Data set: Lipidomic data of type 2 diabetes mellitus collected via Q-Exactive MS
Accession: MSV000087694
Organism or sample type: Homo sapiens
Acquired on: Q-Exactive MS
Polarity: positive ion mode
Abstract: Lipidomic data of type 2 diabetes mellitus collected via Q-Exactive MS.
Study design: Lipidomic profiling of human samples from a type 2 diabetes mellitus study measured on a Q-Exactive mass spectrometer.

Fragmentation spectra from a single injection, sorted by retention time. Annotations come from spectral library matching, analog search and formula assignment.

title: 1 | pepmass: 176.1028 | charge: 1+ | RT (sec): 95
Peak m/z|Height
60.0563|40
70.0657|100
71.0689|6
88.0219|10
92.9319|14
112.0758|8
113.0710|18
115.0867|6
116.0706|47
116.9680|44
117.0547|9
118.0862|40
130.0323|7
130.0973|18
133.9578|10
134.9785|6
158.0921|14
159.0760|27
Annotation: C6H14N3O3+; most likely C6H13N3O3 as [M+H]+. No structure assigned. Confidence 0.92.
Possible structures for C6H13N3O3 [M+H]+ (probability): Citrulline, NC(=O)NCCCC(N)C(=O)O 0.34; 5-Guanidino-2-hydroxypentanoic acid, N=C(N)NCCCC(O)C(=O)O 0.06; not listed 0.60
Peak assignments: m/z 159.0760 C6H11N2O3+ (loss of NH3); m/z 158.0921 C6H12N3O2+ (loss of H2O); m/z 130.0973 C5H12N3O+ (loss of CH2O2); m/z 118.0862 C5H12NO2+ (loss of CH2N2O); m/z 117.0547 C5H9O3+ (loss of CH5N3); m/z 116.0706 C5H10NO2+ (loss of CH4N2O); m/z 115.0867 C5H11N2O+ (loss of CH3NO2); m/z 113.0710 C5H9N2O+ (loss of CH5NO2); m/z 70.0657 C4H8N+

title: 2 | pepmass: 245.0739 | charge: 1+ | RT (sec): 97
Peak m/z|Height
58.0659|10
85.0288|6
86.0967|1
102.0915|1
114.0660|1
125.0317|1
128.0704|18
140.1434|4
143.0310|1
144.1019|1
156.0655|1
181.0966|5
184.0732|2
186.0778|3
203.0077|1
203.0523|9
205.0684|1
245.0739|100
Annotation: C7H14N2NaO6+; most likely C7H14N2O6 as [M+Na]+. No structure assigned. Another ion of the same compound would help confirm this. Confidence 0.91.
Peak assignments: m/z 245.0739 C7H14N2NaO6+ precursor; m/z 205.0684 C6H14NaO6+ (loss of CN2); m/z 203.0523 C6H12NaO6+ (loss of CH2N2); m/z 156.0655 C7H10NO3+ (loss of H4NNaO3); m/z 128.0704 C6H10NO2+; m/z 125.0317 C3H6N2NaO2+; m/z 102.0915 C5H12NO+; m/z 86.0967 C5H12N+; m/z 85.0288 C4H5O2+; m/z 58.0659 C3H8N+

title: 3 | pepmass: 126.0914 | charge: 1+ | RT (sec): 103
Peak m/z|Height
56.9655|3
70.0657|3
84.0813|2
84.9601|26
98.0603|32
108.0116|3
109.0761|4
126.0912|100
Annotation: The ion is C7H12NO+. May be an in-source fragment. Confidence 0.94.
Peak assignments: m/z 126.0912 C7H12NO+ precursor; m/z 98.0603 C5H8NO+ (loss of C2H4); m/z 84.0813 C5H10N+ (loss of C2H2O); m/z 70.0657 C4H8N+ (loss of C3H4O)

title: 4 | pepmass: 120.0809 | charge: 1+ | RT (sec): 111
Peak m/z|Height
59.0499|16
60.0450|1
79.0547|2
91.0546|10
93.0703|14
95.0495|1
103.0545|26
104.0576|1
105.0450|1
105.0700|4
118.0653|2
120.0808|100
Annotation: The ion is C8H10N+. May be an in-source fragment. Confidence 1.00.
Peak assignments: m/z 120.0808 C8H10N+ precursor; m/z 103.0545 C8H7+ (loss of NH3); m/z 93.0703 C7H9+ (loss of HCN); m/z 91.0546 C7H7+ (loss of CH3N); m/z 79.0547 C6H7+ (loss of C2H3N)

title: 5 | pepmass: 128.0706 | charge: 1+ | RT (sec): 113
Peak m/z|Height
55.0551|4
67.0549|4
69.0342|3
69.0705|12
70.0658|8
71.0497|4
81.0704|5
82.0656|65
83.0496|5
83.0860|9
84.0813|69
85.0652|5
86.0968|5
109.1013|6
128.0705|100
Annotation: The ion is C6H10NO2+. Confidence 0.99.
Peak assignments: m/z 128.0705 C6H10NO2+ precursor; m/z 85.0652 C5H9O+ (loss of HNCO); m/z 84.0813 C5H10N+ (loss of CO2); m/z 83.0496 C5H7O+ (loss of CH3NO); m/z 82.0656 C5H8N+ (loss of CH2O2); m/z 71.0497 C4H7O+ (loss of C2H3NO); m/z 70.0658 C4H8N+ (loss of C2H2O2); m/z 69.0705 C5H9+ (loss of CHNO2); m/z 69.0342 C4H5O+ (loss of C2H5NO); m/z 67.0549 C5H7+ (loss of CH3NO2); m/z 55.0551 C4H7+ (loss of C2H3NO2)

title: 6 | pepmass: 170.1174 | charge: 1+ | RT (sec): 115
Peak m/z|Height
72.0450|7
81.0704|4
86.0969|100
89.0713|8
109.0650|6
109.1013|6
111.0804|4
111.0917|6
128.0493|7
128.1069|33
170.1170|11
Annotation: The ion is C9H16NO2+. May be an in-source fragment. Confidence 1.00.
Peak assignments: m/z 170.1170 C9H16NO2+ precursor; m/z 128.1069 C7H14NO+ (loss of C2H2O); m/z 111.0804 C7H11O+ (loss of C2H5NO); m/z 109.1013 C8H13+ (loss of CH3NO2); m/z 109.0650 C7H9O+ (loss of C2H7NO); m/z 86.0969 C5H12N+ (loss of C4H4O2); m/z 81.0704 C6H9+ (loss of C3H7NO2); m/z 72.0450 C3H6NO+ (loss of C6H10O)

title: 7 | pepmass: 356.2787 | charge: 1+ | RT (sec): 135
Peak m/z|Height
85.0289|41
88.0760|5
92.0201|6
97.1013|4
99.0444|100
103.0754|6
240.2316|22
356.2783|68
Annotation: The ion is C20H38NO4+. Class: Fatty Acyls. Confidence 1.00.
Peak assignments: m/z 356.2783 C20H38NO4+ precursor; m/z 103.0754 C5H11O2+; m/z 99.0444 C5H7O2+; m/z 97.1013 C7H13+; m/z 88.0760 C4H10NO+; m/z 85.0289 C4H5O2+

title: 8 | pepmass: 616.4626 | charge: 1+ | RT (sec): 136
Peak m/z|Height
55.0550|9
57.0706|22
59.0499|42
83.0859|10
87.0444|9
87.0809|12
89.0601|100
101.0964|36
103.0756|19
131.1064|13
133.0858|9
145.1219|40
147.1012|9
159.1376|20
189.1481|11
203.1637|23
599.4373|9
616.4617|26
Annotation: C30H66NO11+; most likely C30H62O11 as [M+NH4]+. No structure assigned. Confidence 0.94.
Peak assignments: m/z 616.4617 C30H66NO11+ precursor; m/z 599.4373 C30H63O11+ (loss of NH3); m/z 203.1637 C11H23O3+; m/z 189.1481 C10H21O3+; m/z 159.1376 C9H19O2+; m/z 147.1012 C7H15O3+; m/z 145.1219 C8H17O2+; m/z 133.0858 C6H13O3+; m/z 131.1064 C7H15O2+; m/z 103.0756 C5H11O2+; m/z 101.0964 C6H13O+; m/z 89.0601 C4H9O2+; m/z 87.0809 C5H11O+; m/z 87.0444 C4H7O2+; m/z 83.0859 C6H11+; m/z 59.0499 C3H7O+; m/z 57.0706 C4H9+; m/z 55.0550 C4H7+

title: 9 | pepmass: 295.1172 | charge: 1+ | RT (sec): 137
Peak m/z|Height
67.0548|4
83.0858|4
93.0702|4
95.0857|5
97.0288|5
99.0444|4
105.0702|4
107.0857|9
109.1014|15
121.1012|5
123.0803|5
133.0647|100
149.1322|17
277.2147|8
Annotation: The ion is C15H19O6+. Confidence 1.00.
Peak assignments: m/z 149.1322 C11H17+; m/z 133.0647 C9H9O+; m/z 123.0803 C8H11O+; m/z 121.1012 C9H13+; m/z 109.1014 C8H13+; m/z 107.0857 C8H11+; m/z 105.0702 C8H9+; m/z 99.0444 C5H7O2+; m/z 97.0288 C5H5O2+; m/z 95.0857 C7H11+; m/z 93.0702 C7H9+; m/z 83.0858 C6H11+; m/z 67.0548 C5H7+

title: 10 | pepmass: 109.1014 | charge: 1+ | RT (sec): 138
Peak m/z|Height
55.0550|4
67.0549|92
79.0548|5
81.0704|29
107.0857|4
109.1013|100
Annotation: The ion is C8H13+. Confidence 1.00.
Peak assignments: m/z 109.1013 C8H13+ precursor; m/z 81.0704 C6H9+ (loss of C2H4); m/z 79.0548 C6H7+ (loss of C2H6); m/z 67.0549 C5H7+ (loss of C3H6); m/z 55.0550 C4H7+ (loss of C4H6)

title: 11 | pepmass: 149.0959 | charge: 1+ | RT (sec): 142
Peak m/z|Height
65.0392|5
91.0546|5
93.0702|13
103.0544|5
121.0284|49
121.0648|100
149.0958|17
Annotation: The ion is C10H13O+. Confidence 1.00.
Peak assignments: m/z 149.0958 C10H13O+ precursor; m/z 121.0648 C8H9O+ (loss of C2H4); m/z 103.0544 C8H7+ (loss of C2H6O); m/z 93.0702 C7H9+ (loss of C3H4O); m/z 91.0546 C7H7+ (loss of C3H6O); m/z 65.0392 C5H5+ (loss of C5H8O)

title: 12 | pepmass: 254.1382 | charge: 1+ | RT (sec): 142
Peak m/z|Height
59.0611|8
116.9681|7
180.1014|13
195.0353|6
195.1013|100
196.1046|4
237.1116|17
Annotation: The ion is C13H20NO4+. Confidence 0.99.
Peak assignments: m/z 195.1013 C11H15O3+ (loss of C2H5NO); m/z 180.1014 C10H14NO2+ (loss of C3H6O2)

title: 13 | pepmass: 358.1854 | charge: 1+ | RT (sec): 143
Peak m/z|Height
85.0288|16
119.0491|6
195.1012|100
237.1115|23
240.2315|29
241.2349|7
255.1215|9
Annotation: The ion is C17H28NO7+. Confidence 0.97.
Peak assignments: m/z 195.1012 C11H15O3+; m/z 119.0491 C8H7O+; m/z 85.0288 C4H5O2+

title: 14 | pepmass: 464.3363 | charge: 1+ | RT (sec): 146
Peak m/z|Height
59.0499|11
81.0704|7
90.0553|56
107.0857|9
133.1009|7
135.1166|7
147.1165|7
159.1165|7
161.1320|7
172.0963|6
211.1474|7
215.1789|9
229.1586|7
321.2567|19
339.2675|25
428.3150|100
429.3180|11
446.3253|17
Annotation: Neutral formula C27H45NO5 ([M+H]+); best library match Ala-DCA, SMILES O=C(CCC(C)C1CCC2C3CCC4CC(O)CCC4(C)C3CC(O)C12C)NC(C)C(=O)O. The isomer Ala-HDCA (CC(NC(=O)CCC(C)C1CCC2C3CC(O)C4CC(O)CCC4(C)C3CCC12C)C(=O)O) fits about as well.
Peak assignments: m/z 229.1586 C16H21O+; m/z 172.0963 C8H14NO3+; m/z 161.1320 C12H17+; m/z 159.1165 C12H15+; m/z 147.1165 C11H15+; m/z 135.1166 C10H15+; m/z 133.1009 C10H13+; m/z 107.0857 C8H11+; m/z 90.0553 C3H8NO2+; m/z 81.0704 C6H9+

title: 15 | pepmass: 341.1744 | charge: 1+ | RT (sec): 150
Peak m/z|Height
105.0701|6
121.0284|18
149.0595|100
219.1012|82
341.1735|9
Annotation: C21H25O4+; most likely C21H24O4 as [M+H]+. No structure assigned. Confidence 0.98.
Possible structures for C21H24O4 [M+H]+ (probability): 1,5-bis(4-ethoxyphenyl)pentane-1,5-dione, CCOc1ccc(C(=O)CCCC(=O)c2ccc(OCC)cc2)cc1 0.22; CCOc1ccc(C(=O)CC(C)C(=O)c2ccc(OCC)cc2)cc1 (in silico) 0.03; not listed 0.75
Peak assignments: m/z 341.1735 C21H25O4+ precursor; m/z 219.1012 C13H15O3+; m/z 149.0595 C9H9O2+; m/z 121.0284 C7H5O2+; m/z 105.0701 C8H9+

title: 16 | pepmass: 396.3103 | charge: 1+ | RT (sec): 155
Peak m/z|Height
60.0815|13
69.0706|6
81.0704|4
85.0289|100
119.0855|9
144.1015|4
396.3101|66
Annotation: Fragments are those of a acylcarnitine. Mass fits CAR 16:2, C23H41NO4, as [M+H]+.
Peak assignments: m/z 396.3101 C23H42NO4+ precursor; m/z 144.1015 C7H14NO2+; m/z 119.0855 C9H11+; m/z 85.0289 C4H5O2+; m/z 81.0704 C6H9+; m/z 69.0706 C5H9+; m/z 60.0815 C3H10N+

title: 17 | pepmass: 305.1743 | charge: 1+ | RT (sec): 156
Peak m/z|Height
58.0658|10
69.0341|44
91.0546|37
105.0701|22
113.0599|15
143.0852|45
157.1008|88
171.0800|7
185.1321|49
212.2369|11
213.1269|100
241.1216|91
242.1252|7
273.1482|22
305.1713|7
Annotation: The ion is C18H25O4+. Confidence 0.99.
Peak assignments: m/z 273.1482 C17H21O3+ (loss of CH4O); m/z 213.1269 C15H17O+ (loss of C3H8O3); m/z 185.1321 C14H17+; m/z 171.0800 C12H11O+; m/z 157.1008 C12H13+; m/z 143.0852 C11H11+; m/z 113.0599 C6H9O2+; m/z 105.0701 C8H9+; m/z 91.0546 C7H7+; m/z 69.0341 C4H5O+

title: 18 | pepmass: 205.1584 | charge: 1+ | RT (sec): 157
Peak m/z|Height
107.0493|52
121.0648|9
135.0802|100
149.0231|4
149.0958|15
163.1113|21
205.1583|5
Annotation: The ion is C14H21O+. Confidence 1.00.
Peak assignments: m/z 205.1583 C14H21O+ precursor; m/z 163.1113 C11H15O+ (loss of C3H6); m/z 149.0958 C10H13O+ (loss of C4H8); m/z 135.0802 C9H11O+ (loss of C5H10); m/z 121.0648 C8H9O+ (loss of C6H12); m/z 107.0493 C7H7O+ (loss of C7H14)

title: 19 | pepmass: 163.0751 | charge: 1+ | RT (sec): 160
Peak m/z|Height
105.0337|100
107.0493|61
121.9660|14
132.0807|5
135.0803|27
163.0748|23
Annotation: The ion is C10H11O2+. Confidence 1.00.
Peak assignments: m/z 163.0748 C10H11O2+ precursor; m/z 135.0803 C9H11O+ (loss of CO); m/z 107.0493 C7H7O+ (loss of C3H4O); m/z 105.0337 C7H5O+ (loss of C3H6O)

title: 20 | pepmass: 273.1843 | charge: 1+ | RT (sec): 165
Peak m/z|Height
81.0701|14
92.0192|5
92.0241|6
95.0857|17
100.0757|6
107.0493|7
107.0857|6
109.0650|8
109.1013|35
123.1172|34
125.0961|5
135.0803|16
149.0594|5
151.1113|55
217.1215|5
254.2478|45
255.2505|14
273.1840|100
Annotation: The ion is C18H25O2+. Confidence 0.94.
Peak assignments: m/z 273.1840 C18H25O2+ precursor; m/z 151.1113 C10H15O+; m/z 149.0594 C9H9O2+; m/z 135.0803 C9H11O+; m/z 125.0961 C8H13O+; m/z 123.1172 C9H15+; m/z 109.1013 C8H13+; m/z 109.0650 C7H9O+; m/z 107.0857 C8H11+; m/z 107.0493 C7H7O+; m/z 95.0857 C7H11+; m/z 81.0701 C6H9+

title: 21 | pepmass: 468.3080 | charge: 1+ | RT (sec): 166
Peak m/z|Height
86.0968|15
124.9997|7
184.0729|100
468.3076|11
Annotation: [M+H]+ of LPC 14:0, C22H46NO7P; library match, given at the level the spectrum supports.
Peak assignments: m/z 468.3076 C22H47NO7P+ precursor; m/z 184.0729 C5H15NO4P+; m/z 124.9997 C2H6O4P+; m/z 86.0968 C5H12N+

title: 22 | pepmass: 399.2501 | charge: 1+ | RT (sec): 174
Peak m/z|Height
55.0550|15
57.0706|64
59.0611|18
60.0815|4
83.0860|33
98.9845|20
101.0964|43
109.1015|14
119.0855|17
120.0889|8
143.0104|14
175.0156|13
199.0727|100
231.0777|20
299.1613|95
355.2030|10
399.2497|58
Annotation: Best structure, with high confidence: Tri(butoxyethyl)phosphate, CCCCOCCOP(=O)(OCCOCCCC)OCCOCCCC (C18H39O7P, [M+H]+). Class: Organic phosphoric acids and derivatives. Confidence 0.94.
Possible structures for C18H39O7P [M+H]+ (probability): Tri(butoxyethyl)phosphate, CCCCOCCOP(=O)(OCCOCCCC)OCCOCCCC 0.94; not listed 0.06
Peak assignments: m/z 399.2497 C18H40O7P+ precursor; m/z 199.0727 C6H16O5P+; m/z 175.0156 C6H8O4P+; m/z 143.0104 C2H8O5P+; m/z 119.0855 C9H11+; m/z 109.1015 C8H13+; m/z 101.0964 C6H13O+ (piece *CCOCCCC); m/z 98.9845 H4O4P+; m/z 83.0860 C6H11+; m/z 57.0706 C4H9+ (piece *CCCC); m/z 55.0550 C4H7+

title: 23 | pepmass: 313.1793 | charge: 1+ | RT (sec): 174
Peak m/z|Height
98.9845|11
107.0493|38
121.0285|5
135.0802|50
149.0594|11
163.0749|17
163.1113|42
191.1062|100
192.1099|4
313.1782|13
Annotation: C20H25O3+; most likely C20H24O3 as [M+H]+. No structure assigned. Confidence 0.93.
Possible structures for C20H24O3 [M+H]+ (probability): 2-[[4-[2-(4-ethoxyphenyl)propan-2-yl]phenoxy]methyl]oxirane, CCOc1ccc(C(C)(C)c2ccc(OCC3CO3)cc2)cc1 0.22; COc1ccc(C(C)(C)c2ccc(OC(C)=O)c(C)c2)cc1C 0.06; CCOc1ccc(C(C(=O)CC)c2ccc(OCC)cc2)cc1 (in silico) 0.04; not listed 0.68
Peak assignments: m/z 313.1782 C20H25O3+ precursor; m/z 191.1062 C12H15O2+; m/z 163.1113 C11H15O+; m/z 163.0749 C10H11O2+; m/z 149.0594 C9H9O2+; m/z 135.0802 C9H11O+; m/z 121.0285 C7H5O2+; m/z 107.0493 C7H7O+

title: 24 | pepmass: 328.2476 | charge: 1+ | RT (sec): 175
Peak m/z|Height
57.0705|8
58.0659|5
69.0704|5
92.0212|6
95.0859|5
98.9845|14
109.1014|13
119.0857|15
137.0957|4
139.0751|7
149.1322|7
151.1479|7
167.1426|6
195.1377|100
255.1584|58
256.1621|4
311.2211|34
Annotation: C18H34NO4+; most likely C18H30O4 as [M+NH4]+. No structure assigned. Confidence 0.95.
Peak assignments: m/z 195.1377 C12H19O2+; m/z 167.1426 C11H19O+; m/z 151.1479 C11H19+; m/z 149.1322 C11H17+; m/z 139.0751 C8H11O2+; m/z 137.0957 C9H13O+; m/z 119.0857 C9H11+; m/z 109.1014 C8H13+; m/z 95.0859 C7H11+; m/z 69.0704 C5H9+; m/z 57.0705 C4H9+

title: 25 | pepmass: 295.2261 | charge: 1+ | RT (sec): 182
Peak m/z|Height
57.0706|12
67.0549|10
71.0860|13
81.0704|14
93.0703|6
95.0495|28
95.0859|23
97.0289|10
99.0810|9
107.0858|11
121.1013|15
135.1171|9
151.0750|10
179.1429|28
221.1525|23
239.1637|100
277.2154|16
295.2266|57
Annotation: The ion is C18H31O3+. Confidence 0.99.
Peak assignments: m/z 295.2266 C18H31O3+ precursor; m/z 239.1637 C14H23O3+ (loss of C4H8); m/z 179.1429 C12H19O+; m/z 151.0750 C9H11O2+; m/z 135.1171 C10H15+; m/z 121.1013 C9H13+; m/z 107.0858 C8H11+; m/z 99.0810 C6H11O+; m/z 97.0289 C5H5O2+; m/z 95.0859 C7H11+; m/z 95.0495 C6H7O+; m/z 93.0703 C7H9+; m/z 81.0704 C6H9+; m/z 71.0860 C5H11+; m/z 67.0549 C5H7+; m/z 57.0706 C4H9+

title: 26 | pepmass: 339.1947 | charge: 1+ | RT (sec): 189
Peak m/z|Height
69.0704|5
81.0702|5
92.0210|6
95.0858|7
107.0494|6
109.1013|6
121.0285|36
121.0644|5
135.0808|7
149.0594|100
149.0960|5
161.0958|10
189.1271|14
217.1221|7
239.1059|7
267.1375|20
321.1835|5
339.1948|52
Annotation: The ion is C22H27O3+. Confidence 0.98.
Peak assignments: m/z 339.1948 C22H27O3+ precursor; m/z 217.1221 C14H17O2+; m/z 189.1271 C13H17O+; m/z 161.0958 C11H13O+; m/z 149.0960 C10H13O+; m/z 149.0594 C9H9O2+; m/z 135.0808 C9H11O+; m/z 121.0644 C8H9O+; m/z 121.0285 C7H5O2+; m/z 109.1013 C8H13+; m/z 107.0494 C7H7O+; m/z 95.0858 C7H11+; m/z 81.0702 C6H9+; m/z 69.0704 C5H9+

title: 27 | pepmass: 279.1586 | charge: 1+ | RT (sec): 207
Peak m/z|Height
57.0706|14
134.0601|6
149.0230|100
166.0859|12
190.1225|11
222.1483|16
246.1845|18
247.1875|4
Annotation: C16H23O4+; most likely C16H22O4 as [M+H]+. No structure assigned. Confidence 1.00.
Possible structures for C16H22O4 [M+H]+ (probability): Dibutyl phthalate, CCCCOC(=O)c1ccccc1C(=O)OCCCC 0.21; MEHP, CCCCC(CC)COC(=O)c1ccccc1C(=O)O 0.12; Diisobutyl phthalate, CC(C)COC(=O)c1ccccc1C(=O)OCC(C)C 0.07; Octyl hydrogen phthalate, CCCCCCCCOC(=O)c1ccccc1C(=O)O 0.06; 2-octan-2-yloxycarbonylbenzoic acid, CCCCCCC(C)OC(=O)c1ccccc1C(=O)O 0.03; not listed 0.51
Peak assignments: m/z 149.0230 C8H5O3+; m/z 57.0706 C4H9+

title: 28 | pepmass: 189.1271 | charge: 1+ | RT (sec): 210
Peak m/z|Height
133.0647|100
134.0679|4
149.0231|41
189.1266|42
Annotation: The ion is C13H17O+. Confidence 0.98.
Peak assignments: m/z 189.1266 C13H17O+ precursor; m/z 133.0647 C9H9O+ (loss of C4H8)

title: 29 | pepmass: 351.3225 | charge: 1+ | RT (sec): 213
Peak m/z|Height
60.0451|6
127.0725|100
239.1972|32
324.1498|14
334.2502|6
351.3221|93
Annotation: C19H39N6+; most likely C19H38N6 as [M+H]+. No structure assigned. Confidence 0.91.
Possible structures for C19H38N6 [M+H]+ (probability): CC(C)(C)CC(C)(C)Nc1nc(N)nc(NC(C)(C)CC(C)(C)C)n1 (in silico) 0.18; CCC(C)(C)C(C)(C)N(c1nc(N)nc(N)n1)C(C)(C)C(C)(C)CC 0.03; not listed 0.79
